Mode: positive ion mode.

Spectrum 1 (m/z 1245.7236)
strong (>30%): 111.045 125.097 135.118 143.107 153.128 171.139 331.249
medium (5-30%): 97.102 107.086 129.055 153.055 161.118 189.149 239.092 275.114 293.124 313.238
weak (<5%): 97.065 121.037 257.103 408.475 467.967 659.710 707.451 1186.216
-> C60H109O26+; most likely C30H54O13 as [2M+H]+. No structure assigned. Another ion of the same compound would help confirm this. Estimated probability 0.93. Eluted at 15.5 min.
Annotated peaks: 97.065: C6H9O+ | 97.102: C7H13+ | 107.086: C8H11+ | 111.045: C6H7O2+ | 125.097: C8H13O+ | 129.055: C6H9O3+ | 135.118: C10H15+ | 143.107: C8H15O2+ | 153.055: C8H9O3+ | 153.128: C10H17O+ | 161.118: C8H17O3+ | 171.139: C10H19O2+ | 189.149: C10H21O3+ | 239.092: C12H15O5+ | 257.103: C12H17O6+ | 275.114: C12H19O7+ | 293.124: C12H21O8+ | 313.238: C18H33O4+ | 331.249: C18H35O5+

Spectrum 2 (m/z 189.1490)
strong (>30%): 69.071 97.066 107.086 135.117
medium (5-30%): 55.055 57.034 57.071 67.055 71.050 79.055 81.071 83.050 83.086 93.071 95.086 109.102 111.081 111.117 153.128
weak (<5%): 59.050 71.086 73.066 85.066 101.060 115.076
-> The ion is C10H21O3+. Estimated probability 1.00. Possibly an in-source product of scan 1. Eluted at 15.5 min.
Annotated peaks: 55.055: C4H7+ loss of C6H14O3 | 57.034: C3H5O+ loss of C7H16O2 | 57.071: C4H9+ loss of C6H12O3 | 67.055: C5H7+ loss of C5H14O3 | 69.071: C5H9+ loss of C5H12O3 | 71.050: C4H7O+ loss of C6H14O2 | 79.055: C6H7+ loss of C4H14O3 | 81.071: C6H9+ loss of C4H12O3 | 83.050: C5H7O+ loss of C5H14O2 | 83.086: C6H11+ loss of C4H10O3 | 93.071: C7H9+ loss of C3H12O3 | 95.086: C7H11+ loss of C3H10O3 | 97.066: C6H9O+ loss of C4H12O2 | 107.086: C8H11+ loss of C2H10O3 | 109.102: C8H13+ loss of C2H8O3 | 111.081: C7H11O+ loss of C3H10O2 | 111.117: C8H15+ loss of C2H6O3 | 135.117: C10H15+ loss of 3 H2O | 153.128: C10H17O+ loss of 2 H2O

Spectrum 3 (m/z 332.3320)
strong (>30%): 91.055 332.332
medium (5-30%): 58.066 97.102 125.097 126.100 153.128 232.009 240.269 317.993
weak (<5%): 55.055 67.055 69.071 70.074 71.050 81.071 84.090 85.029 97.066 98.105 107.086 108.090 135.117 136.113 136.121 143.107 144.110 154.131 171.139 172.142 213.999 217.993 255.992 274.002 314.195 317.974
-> The ion is C23H42N+. Class: Benzene and substituted derivatives. Estimated probability 1.00. Eluted at 15.5 min.
Annotated peaks: 55.055: C4H7+ | 58.066: C3H8N+ | 69.071: C5H9+ | 91.055: C7H7+ | 97.102: C7H13+ | 107.086: C8H11+ | 135.117: C10H15+ loss of C13H27N | 240.269: C16H34N+ loss of C7H8 | 332.332: C23H42N+ precursor

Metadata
Organism: Pseudomonas putida
Mass spectrometer: Q Exactive
Preparation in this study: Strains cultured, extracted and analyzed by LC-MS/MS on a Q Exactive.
Sample: strain: NA-1
Project: Tiny Earth JGI strains Batch 1
Tags: Tiny Earth, JGI, Antibiotic Discovery
